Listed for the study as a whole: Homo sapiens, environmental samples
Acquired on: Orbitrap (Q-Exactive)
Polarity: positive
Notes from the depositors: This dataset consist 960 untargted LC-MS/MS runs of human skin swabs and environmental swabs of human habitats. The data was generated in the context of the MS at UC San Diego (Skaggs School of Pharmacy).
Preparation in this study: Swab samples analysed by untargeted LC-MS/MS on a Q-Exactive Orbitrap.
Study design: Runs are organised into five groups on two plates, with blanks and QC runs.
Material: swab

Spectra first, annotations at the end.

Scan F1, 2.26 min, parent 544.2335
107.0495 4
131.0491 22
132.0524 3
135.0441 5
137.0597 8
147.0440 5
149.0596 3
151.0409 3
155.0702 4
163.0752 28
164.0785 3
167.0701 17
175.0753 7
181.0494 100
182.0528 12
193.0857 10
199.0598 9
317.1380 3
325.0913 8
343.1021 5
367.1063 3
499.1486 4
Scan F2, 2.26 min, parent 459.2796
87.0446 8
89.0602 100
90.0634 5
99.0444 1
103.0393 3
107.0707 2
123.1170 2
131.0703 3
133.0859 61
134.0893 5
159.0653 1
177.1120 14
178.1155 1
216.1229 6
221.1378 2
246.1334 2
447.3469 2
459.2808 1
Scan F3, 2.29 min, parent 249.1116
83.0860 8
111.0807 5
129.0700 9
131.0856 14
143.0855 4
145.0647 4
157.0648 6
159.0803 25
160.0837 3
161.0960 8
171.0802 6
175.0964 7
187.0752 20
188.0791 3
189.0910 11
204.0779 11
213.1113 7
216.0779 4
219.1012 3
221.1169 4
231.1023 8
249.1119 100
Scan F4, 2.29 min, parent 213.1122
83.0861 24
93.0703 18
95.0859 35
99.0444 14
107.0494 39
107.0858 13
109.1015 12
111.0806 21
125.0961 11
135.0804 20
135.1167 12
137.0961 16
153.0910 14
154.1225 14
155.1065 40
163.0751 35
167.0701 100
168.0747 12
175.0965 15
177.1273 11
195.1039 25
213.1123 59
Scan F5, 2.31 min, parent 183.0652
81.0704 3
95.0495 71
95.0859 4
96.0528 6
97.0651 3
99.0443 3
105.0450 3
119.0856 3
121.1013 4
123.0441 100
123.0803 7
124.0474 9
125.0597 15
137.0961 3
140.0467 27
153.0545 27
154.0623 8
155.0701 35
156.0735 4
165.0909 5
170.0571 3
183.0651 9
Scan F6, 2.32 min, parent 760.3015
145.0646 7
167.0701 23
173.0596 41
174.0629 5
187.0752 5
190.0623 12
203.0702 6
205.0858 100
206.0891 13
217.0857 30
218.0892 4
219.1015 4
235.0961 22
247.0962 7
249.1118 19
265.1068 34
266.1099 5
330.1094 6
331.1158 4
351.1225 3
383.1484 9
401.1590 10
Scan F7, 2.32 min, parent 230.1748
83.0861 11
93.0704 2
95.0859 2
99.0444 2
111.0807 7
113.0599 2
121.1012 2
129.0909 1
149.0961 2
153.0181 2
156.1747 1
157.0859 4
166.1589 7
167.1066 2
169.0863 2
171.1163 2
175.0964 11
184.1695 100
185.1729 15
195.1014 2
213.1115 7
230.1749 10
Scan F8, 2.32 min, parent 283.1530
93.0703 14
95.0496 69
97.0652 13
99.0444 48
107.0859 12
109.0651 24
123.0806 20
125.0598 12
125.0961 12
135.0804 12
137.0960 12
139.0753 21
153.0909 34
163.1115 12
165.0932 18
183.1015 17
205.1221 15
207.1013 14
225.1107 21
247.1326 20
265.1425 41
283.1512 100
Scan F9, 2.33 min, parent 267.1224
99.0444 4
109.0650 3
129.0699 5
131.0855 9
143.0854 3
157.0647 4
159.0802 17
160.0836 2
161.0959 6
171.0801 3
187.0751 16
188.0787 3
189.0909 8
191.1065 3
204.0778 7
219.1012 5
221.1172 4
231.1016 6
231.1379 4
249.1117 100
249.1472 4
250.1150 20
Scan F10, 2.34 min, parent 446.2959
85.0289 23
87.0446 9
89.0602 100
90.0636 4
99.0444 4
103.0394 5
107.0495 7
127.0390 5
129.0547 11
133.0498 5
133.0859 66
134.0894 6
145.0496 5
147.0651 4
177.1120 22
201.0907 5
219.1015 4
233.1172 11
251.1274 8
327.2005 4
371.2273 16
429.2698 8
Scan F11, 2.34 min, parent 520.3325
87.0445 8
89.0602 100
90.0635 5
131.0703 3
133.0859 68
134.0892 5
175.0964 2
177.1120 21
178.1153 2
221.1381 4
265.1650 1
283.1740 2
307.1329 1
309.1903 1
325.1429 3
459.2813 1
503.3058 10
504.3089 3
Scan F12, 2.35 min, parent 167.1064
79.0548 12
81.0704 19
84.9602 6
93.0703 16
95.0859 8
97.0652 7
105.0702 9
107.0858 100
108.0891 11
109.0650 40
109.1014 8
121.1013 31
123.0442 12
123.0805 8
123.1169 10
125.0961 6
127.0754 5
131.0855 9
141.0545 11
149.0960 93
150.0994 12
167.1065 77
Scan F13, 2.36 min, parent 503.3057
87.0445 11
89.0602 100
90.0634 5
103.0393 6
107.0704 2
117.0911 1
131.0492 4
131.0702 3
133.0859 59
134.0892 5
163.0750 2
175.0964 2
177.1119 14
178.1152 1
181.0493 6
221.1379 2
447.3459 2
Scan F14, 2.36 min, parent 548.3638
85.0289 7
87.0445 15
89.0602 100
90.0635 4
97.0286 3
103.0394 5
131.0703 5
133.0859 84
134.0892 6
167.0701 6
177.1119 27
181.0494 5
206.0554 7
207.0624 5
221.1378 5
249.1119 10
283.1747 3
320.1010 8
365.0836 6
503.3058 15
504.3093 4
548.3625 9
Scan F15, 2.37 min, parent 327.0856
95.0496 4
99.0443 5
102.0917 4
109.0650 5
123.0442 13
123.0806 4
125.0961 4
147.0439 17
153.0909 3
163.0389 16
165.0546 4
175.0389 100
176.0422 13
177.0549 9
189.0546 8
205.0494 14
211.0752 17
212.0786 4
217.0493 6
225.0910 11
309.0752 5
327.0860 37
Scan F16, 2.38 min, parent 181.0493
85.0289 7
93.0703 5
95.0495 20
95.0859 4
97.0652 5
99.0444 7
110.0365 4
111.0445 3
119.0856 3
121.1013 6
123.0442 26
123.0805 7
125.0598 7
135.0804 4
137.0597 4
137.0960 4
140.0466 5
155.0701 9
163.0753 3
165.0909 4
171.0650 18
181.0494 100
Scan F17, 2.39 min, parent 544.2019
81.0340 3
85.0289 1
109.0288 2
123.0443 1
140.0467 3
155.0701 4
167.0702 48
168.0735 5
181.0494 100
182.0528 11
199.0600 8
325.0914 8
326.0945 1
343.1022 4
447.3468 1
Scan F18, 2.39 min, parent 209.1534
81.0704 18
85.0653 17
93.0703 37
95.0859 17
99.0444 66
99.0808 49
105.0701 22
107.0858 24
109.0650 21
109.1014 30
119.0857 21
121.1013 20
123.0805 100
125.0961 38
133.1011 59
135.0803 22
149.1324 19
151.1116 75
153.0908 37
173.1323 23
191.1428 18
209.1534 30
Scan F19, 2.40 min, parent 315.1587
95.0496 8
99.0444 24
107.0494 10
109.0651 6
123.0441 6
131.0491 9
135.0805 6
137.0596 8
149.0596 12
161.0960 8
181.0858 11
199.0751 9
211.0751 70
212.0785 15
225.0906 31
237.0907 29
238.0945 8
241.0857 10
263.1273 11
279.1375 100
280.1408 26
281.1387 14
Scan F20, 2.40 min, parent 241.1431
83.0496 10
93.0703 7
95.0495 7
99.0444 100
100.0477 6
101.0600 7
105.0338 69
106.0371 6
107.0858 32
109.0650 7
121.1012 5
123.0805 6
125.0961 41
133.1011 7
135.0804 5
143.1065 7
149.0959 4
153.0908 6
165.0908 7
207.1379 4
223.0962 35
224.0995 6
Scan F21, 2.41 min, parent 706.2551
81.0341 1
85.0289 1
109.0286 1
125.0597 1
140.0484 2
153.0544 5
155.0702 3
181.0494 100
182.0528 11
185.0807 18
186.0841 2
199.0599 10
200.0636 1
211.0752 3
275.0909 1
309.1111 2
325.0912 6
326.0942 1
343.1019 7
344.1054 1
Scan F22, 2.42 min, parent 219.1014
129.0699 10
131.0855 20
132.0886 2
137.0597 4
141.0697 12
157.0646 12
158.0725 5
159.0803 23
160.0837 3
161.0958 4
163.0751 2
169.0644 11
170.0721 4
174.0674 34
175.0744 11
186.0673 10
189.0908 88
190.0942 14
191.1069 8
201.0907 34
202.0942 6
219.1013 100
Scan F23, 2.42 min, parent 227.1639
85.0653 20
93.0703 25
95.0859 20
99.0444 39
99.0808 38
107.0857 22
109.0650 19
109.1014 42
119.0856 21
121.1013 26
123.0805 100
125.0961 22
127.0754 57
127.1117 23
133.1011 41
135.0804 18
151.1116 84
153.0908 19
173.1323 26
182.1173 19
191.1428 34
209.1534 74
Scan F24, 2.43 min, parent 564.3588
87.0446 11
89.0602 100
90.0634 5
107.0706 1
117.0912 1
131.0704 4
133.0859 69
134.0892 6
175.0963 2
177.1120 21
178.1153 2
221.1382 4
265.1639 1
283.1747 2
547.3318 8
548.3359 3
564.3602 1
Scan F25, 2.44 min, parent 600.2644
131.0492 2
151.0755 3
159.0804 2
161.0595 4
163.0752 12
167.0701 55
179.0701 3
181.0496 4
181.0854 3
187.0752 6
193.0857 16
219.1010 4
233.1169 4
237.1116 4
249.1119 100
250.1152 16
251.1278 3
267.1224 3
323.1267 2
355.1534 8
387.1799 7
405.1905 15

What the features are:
F1 (544.2335): Unassigned.
F2 (459.2796): Best structure, with high confidence: decaethylene glycol, OCCOCCOCCOCCOCCOCCOCCOCCOCCOCCO (C20H42O11, [M+H]+). Class: Organooxygen compounds.
Assigned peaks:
459.2808 precursor
177.1120 C8H17O4+ from *CCOCCOCCOCCO
133.0859 C6H13O3+ from *CCOCCOCCO
89.0602 C4H9O2+ from *CCOCCO
87.0446 C4H7O2+
Chance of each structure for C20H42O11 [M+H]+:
91% decaethylene glycol, OCCOCCOCCOCCOCCOCCOCCOCCOCCOCCO
9% something else
F3 (249.1116): Ion formula C14H17O4+; adduct and structure open. (p = 1.00) Co-elutes with F6, which gives this ion as a fragment: possibly formed in the source.
Assigned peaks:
249.1119 precursor
231.1023 C14H15O3+ loss of H2O
221.1169 C13H17O3+ loss of CO
219.1012 C13H15O3+ loss of CH2O
216.0779 C13H12O3+•
204.0779 C12H12O3+•
189.0910 C12H13O2+ loss of C2H4O2
187.0752 C12H11O2+ loss of C2H6O2
171.0802 C12H11O+ loss of C2H6O3
161.0960 C11H13O+ loss of C3H4O3
159.0803 C11H11O+ loss of C3H6O3
157.0648 C11H9O+ loss of C3H8O3
145.0647 C10H9O+
143.0855 C11H11+
131.0856 C10H11+
129.0700 C10H9+
111.0807 C7H11O+
83.0860 C6H11+
F4 (213.1122): Ion formula C11H17O4+; adduct and structure open. (p = 1.00).
Assigned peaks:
213.1123 precursor
175.0965 C8H15O4+ loss of C3H2
167.0701 C9H11O3+ loss of C2H6O
163.0751 C10H11O2+ loss of CH6O2
155.1065 C9H15O2+ loss of C2H2O2
153.0910 C9H13O2+ loss of C2H4O2
137.0961 C9H13O+ loss of C2H4O3
135.1167 C10H15+ loss of CH2O4
111.0806 C7H11O+
109.1015 C8H13+
107.0858 C8H11+
107.0494 C7H7O+
99.0444 C5H7O2+
95.0859 C7H11+
93.0703 C7H9+
83.0861 C6H11+
F5 (183.0652): C9H11O4+; most likely C9H10O4 as [M+H]+. No structure assigned. (p = 0.98).
Assigned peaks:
183.0651 precursor
155.0701 C8H11O3+ loss of CO
153.0545 C8H9O3+ loss of CH2O
140.0467 C7H8O3+•
125.0597 C7H9O2+ loss of C2H2O2
123.0441 C7H7O2+ loss of C2H4O2
95.0859 C7H11+ loss of C2O4
95.0495 C6H7O+ loss of C3H4O3
Chance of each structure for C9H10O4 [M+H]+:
29% Syringaldehyde, COc1cc(C=O)cc(OC)c1O
3% 5-hydroxy-2,4-dimethoxybenzaldehyde, COc1cc(OC)c(C=O)cc1O
3% 4-hydroxy-2,5-dimethoxybenzaldehyde, COc1cc(C=O)c(OC)cc1O
65% something else
F6 (760.3015): [M+NH4]+, C34H46O18, COc1cc(C2OCC3C(c4cc(OC)c(OC5OC(CO)C(O)C(O)C5O)c(OC)c4)OCC23)cc(OC)c1OC1OC(CO)C(O)C(O)C1O, Eleutheroside E [level 2] No standard was run, so an isomer is possible. Compound class: Lignans, neolignans and related compounds / Lignan glycosides.
Assigned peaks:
401.1590 C22H25O7+
383.1484 C22H23O6+
265.1068 C14H17O5+
247.0962 C14H15O4+
235.0961 C13H15O4+
219.1015 C13H15O3+
217.0857 C13H13O3+
205.0858 C12H13O3+
203.0702 C12H11O3+
190.0623 C11H10O3+•
187.0752 C12H11O2+
173.0596 C11H9O2+
167.0701 C9H11O3+
145.0646 C10H9O+
F7 (230.1748): C12H24NO3+; most likely C12H23NO3 as [M+H]+. No structure assigned. Class: Carboxylic acids and derivatives. (p = 0.98).
Assigned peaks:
230.1749 precursor
184.1695 C11H22NO+ loss of CH2O2
166.1589 C11H20N+ loss of CH2O2 + H2O
111.0807 C7H11O+
83.0861 C6H11+
F8 (283.1530): Not annotated.
F9 (267.1224): C14H19O5+; most likely C14H18O5 as [M+H]+. No structure assigned. (p = 0.95).
Assigned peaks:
249.1117 C14H17O4+ loss of H2O
231.1016 C14H15O3+ loss of 2 H2O
219.1012 C13H15O3+ loss of CH4O2
189.0909 C12H13O2+ loss of C2H6O3
187.0751 C12H11O2+ loss of C2H8O3
161.0959 C11H13O+
159.0802 C11H11O+
131.0855 C10H11+
129.0699 C10H9+
F10 (446.2959): C19H44NO10+; most likely C19H40O10 as [M+NH4]+. No structure assigned. Class: Organooxygen compounds. (p = 0.94).
Assigned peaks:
429.2698 C19H41O10+ loss of NH3
371.2273 C16H35O9+ loss of C3H9NO
233.1172 C14H17O3+
201.0907 C13H13O2+
177.1120 C8H17O4+
145.0496 C6H9O4+
133.0859 C6H13O3+
133.0498 C5H9O4+
129.0547 C6H9O3+
127.0390 C6H7O3+
107.0495 C7H7O+
103.0394 C4H7O3+
89.0602 C4H9O2+
87.0446 C4H7O2+
85.0289 C4H5O2+
Chance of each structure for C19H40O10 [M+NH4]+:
27% CC(O)COCCOCCOCCOCCOCCOCCOCCOCCO
9% CC(CO)OCCOCCOCCOCCOCCOCCOCCOCCO (in silico)
7% nonaethylene glycol monomethyl ether, COCCOCCOCCOCCOCCOCCOCCOCCOCCO
4% OCCCOCCOCCOCCOCCOCCOCCOCCOCCO (in silico)
53% something else
F11 (520.3325): Neutral formula C22H46O12 ([M+NH4]+); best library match undecaethylene glycol, SMILES OCCOCCOCCOCCOCCOCCOCCOCCOCCOCCOCCO. Class: Organic oxygen compounds / Organooxygen compounds.
Assigned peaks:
503.3058 C22H47O12+ loss of NH3
221.1381 C10H21O5+ from *CCOCCOCCOCCOCCO
177.1120 C8H17O4+ from *CCOCCOCCOCCO
175.0964 C8H15O4+
133.0859 C6H13O3+ from *CCOCCOCCO
131.0703 C6H11O3+
89.0602 C4H9O2+ from *CCOCCO
87.0445 C4H7O2+
F12 (167.1064): Ion formula C10H15O2+; adduct and structure open.
Assigned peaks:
167.1065 precursor
149.0960 C10H13O+ loss of H2O
131.0855 C10H11+ loss of 2 H2O
127.0754 C7H11O2+ loss of C3H4
123.1169 C9H15+ loss of CO2
123.0442 C7H7O2+ loss of C3H8
121.1013 C9H13+ loss of CH2O2
109.1014 C8H13+ loss of C2H2O2
109.0650 C7H9O+ loss of C3H6O
107.0858 C8H11+ loss of C2H4O2
105.0702 C8H9+ loss of C2H6O2
97.0652 C6H9O+ loss of C4H6O
95.0859 C7H11+ loss of C3H4O2
93.0703 C7H9+ loss of C3H6O2
81.0704 C6H9+ loss of C4H6O2
79.0548 C6H7+ loss of C4H8O2
F13 (503.3057): Level 2: undecaethylene glycol | C22H46O12 | [M+H]+ | OCCOCCOCCOCCOCCOCCOCCOCCOCCOCCOCCO. Compound class: Organooxygen compounds. May be an in-source fragment of F14.
Assigned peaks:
221.1379 C10H21O5+ from *CCOCCOCCOCCOCCO
177.1119 C8H17O4+ from *CCOCCOCCOCCO
175.0964 C8H15O4+
133.0859 C6H13O3+ from *CCOCCOCCO
131.0702 C6H11O3+
117.0911 C6H13O2+
107.0704 C4H11O3+ from *OCCOCCO
89.0602 C4H9O2+ from *CCOCCO
87.0445 C4H7O2+
F14 (548.3638): C24H54NO12+; most likely C24H50O12 as [M+NH4]+. No structure assigned. Class: Organooxygen compounds. (p = 0.91).
Assigned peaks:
548.3625 precursor
503.3058 C22H47O12+ loss of C2H7N
249.1119 C14H17O4+
221.1378 C10H21O5+
181.0494 C9H9O4+
177.1119 C8H17O4+
167.0701 C9H11O3+
133.0859 C6H13O3+
131.0703 C6H11O3+
103.0394 C4H7O3+
89.0602 C4H9O2+
87.0445 C4H7O2+
85.0289 C4H5O2+
Chance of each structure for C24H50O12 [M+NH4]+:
13% CCOCCOCCOCCOCCOCCOCCOCCOCCOCCOCCOCCO (in silico)
87% something else
F15 (327.0856): Ion formula C18H15O6+; adduct and structure open.
Assigned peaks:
327.0860 precursor
309.0752 C18H13O5+ loss of H2O
225.0910 C15H13O2+
217.0493 C12H9O4+
211.0752 C14H11O2+
205.0494 C11H9O4+
189.0546 C11H9O3+
177.0549 C10H9O3+
175.0389 C10H7O3+
165.0546 C9H9O3+
163.0389 C9H7O3+
147.0439 C9H7O2+
123.0442 C7H7O2+
109.0650 C7H9O+
99.0443 C5H7O2+
95.0496 C6H7O+
F16 (181.0493): Ion formula C9H9O4+; adduct and structure open. Possibly formed in the source. (p = 1.00).
Assigned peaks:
181.0494 precursor
140.0466 C7H8O3+•
137.0597 C8H9O2+ loss of CO2
125.0598 C7H9O2+ loss of C2O2
123.0442 C7H7O2+ loss of C2H2O2
111.0445 C6H7O2+ loss of C3H2O2
110.0365 C6H6O2+•
99.0444 C5H7O2+ loss of C4H2O2
97.0652 C6H9O+ loss of C3O3
95.0495 C6H7O+ loss of C3H2O3
93.0703 C7H9+ loss of C2O4
85.0289 C4H5O2+ loss of C5H4O2
F17 (544.2019): C24H34NO13+; most likely C24H30O13 as [M+NH4]+. No structure assigned. Class: Tannins. (p = 1.00).
Assigned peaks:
343.1022 C15H19O9+
325.0914 C15H17O8+
199.0600 C9H11O5+
181.0494 C9H9O4+
167.0702 C9H11O3+
Chance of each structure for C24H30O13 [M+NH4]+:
18% COc1cc(C(=O)OCC2OC(Oc3c(OC)cc(CO)cc3OC)C(O)C(O)C2O)cc(OC)c1O (in silico)
3% COc1cc(COC2OC(COC(=O)c3cc(OC)c(O)c(OC)c3)C(O)C(O)C2O)cc(OC)c1O (in silico)
79% something else
F18 (209.1534): Ion formula C13H21O2+; adduct and structure open. (p = 1.00).
Assigned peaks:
209.1534 precursor
191.1428 C13H19O+ loss of H2O
173.1323 C13H17+ loss of 2 H2O
153.0908 C9H13O2+ loss of C4H8
151.1116 C10H15O+ loss of C3H6O
149.1324 C11H17+ loss of C2H4O2
133.1011 C10H13+ loss of C3H8O2
121.1013 C9H13+ loss of C4H8O2
119.0857 C9H11+ loss of C4H10O2
109.1014 C8H13+
109.0650 C7H9O+
107.0858 C8H11+
105.0701 C8H9+
99.0808 C6H11O+
99.0444 C5H7O2+
95.0859 C7H11+
93.0703 C7H9+
85.0653 C5H9O+
81.0704 C6H9+
F19 (315.1587): Ion formula C19H23O4+; adduct and structure open. (p = 1.00).
Assigned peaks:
279.1375 C19H19O2+ loss of 2 H2O
263.1273 C15H19O4+ loss of C4H4
241.0857 C15H13O3+ loss of C4H10O
237.0907 C16H13O2+ loss of C3H10O2
225.0906 C15H13O2+ loss of C4H10O2
211.0751 C14H11O2+
199.0751 C13H11O2+
181.0858 C10H13O3+
161.0960 C11H13O+
149.0596 C9H9O2+
137.0596 C8H9O2+
131.0491 C9H7O+
123.0441 C7H7O2+
109.0651 C7H9O+
107.0494 C7H7O+
99.0444 C5H7O2+
95.0496 C6H7O+
F20 (241.1431): C13H21O4+; most likely C13H20O4 as [M+H]+. No structure assigned.
Assigned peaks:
165.0908 C10H13O2+ loss of C3H8O2
153.0908 C9H13O2+ loss of C4H8O2
149.0959 C10H13O+ loss of C3H8O3
143.1065 C8H15O2+ loss of C5H6O2
133.1011 C10H13+
121.1012 C9H13+
109.0650 C7H9O+
107.0858 C8H11+
105.0338 C7H5O+
101.0600 C5H9O2+
99.0444 C5H7O2+
95.0495 C6H7O+
93.0703 C7H9+
83.0496 C5H7O+
F21 (706.2551): C30H44NO18+; most likely C30H40O18 as [M+NH4]+. No structure assigned. Class: Tannins. (p = 1.00).
Assigned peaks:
343.1019 C15H19O9+
325.0912 C15H17O8+
199.0599 C9H11O5+
185.0807 C9H13O4+
181.0494 C9H9O4+
153.0544 C8H9O3+
F22 (219.1014): Ion formula C13H15O3+; adduct and structure open.
Assigned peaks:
219.1013 precursor
201.0907 C13H13O2+ loss of H2O
191.1069 C12H15O2+ loss of CO
189.0908 C12H13O2+ loss of CH2O
186.0673 C12H10O2+•
174.0674 C11H10O2+•
169.0644 C12H9O+ loss of CH6O2
161.0958 C11H13O+ loss of C2H2O2
159.0803 C11H11O+ loss of C2H4O2
157.0646 C11H9O+ loss of C2H6O2
141.0697 C11H9+ loss of C2H6O3
137.0597 C8H9O2+ loss of C5H6O
131.0855 C10H11+ loss of C3H4O3
129.0699 C10H9+ loss of C3H6O3
F23 (227.1639): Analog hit: 7-methylidene-10-oxo-4-propan-2-ylundec-5-enoic acid | C=C(C=CC(CCC(=O)O)C(C)C)CCC(C)=O | [M+H]+ | delta -26.0157 | -C2H2. Likely C13H22O3, observed as [M+H]+. The formula is firmer than the structure.
Assigned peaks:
209.1534 C13H21O2+ loss of H2O
191.1428 C13H19O+ loss of 2 H2O
173.1323 C13H17+ loss of 3 H2O
153.0908 C9H13O2+ loss of C4H10O
151.1116 C10H15O+ loss of C3H8O2
133.1011 C10H13+ loss of C3H10O3
127.1117 C8H15O+
127.0754 C7H11O2+
121.1013 C9H13+
119.0856 C9H11+
109.1014 C8H13+
109.0650 C7H9O+
107.0857 C8H11+
99.0444 C5H7O2+
95.0859 C7H11+
93.0703 C7H9+
85.0653 C5H9O+
F24 (564.3588): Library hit: dodecaethylene glycol; C24H50O13; [M+NH4]+; O(CCO)CCOCCOCCOCCOCCOCCOCCOCCOCCOCCOCCO. Belongs to Organooxygen compounds.
Assigned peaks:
564.3602 precursor
547.3318 C24H51O13+ loss of NH3
265.1639 C12H25O6+ from *CCOCCOCCOCCOCCOCCO
221.1382 C10H21O5+ from *CCOCCOCCOCCOCCO
177.1120 C8H17O4+ from *CCOCCOCCOCCO
175.0963 C8H15O4+
133.0859 C6H13O3+ from *CCOCCOCCO
131.0704 C6H11O3+
117.0912 C6H13O2+
89.0602 C4H9O2+ from *CCOCCO
87.0446 C4H7O2+
F25 (600.2644): Level 3: C28H38O13 | [M+NH4]+ | Lyoniresinol 9'-glucoside or isomer | COc1cc(C2c3c(cc(OC)c(O)c3OC)CC(CO)C2COC2OC(CO)C(O)C(O)C2O)cc(OC)c1O. (Lignans, neolignans and related compounds > Lignan glycosides).
Assigned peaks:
267.1224 C14H19O5+
251.1278 C14H19O4+
249.1119 C14H17O4+
237.1116 C13H17O4+
233.1169 C14H17O3+
219.1010 C13H15O3+
187.0752 C12H11O2+
181.0854 C10H13O3+
167.0701 C9H11O3+
161.0595 C10H9O2+
159.0804 C11H11O+
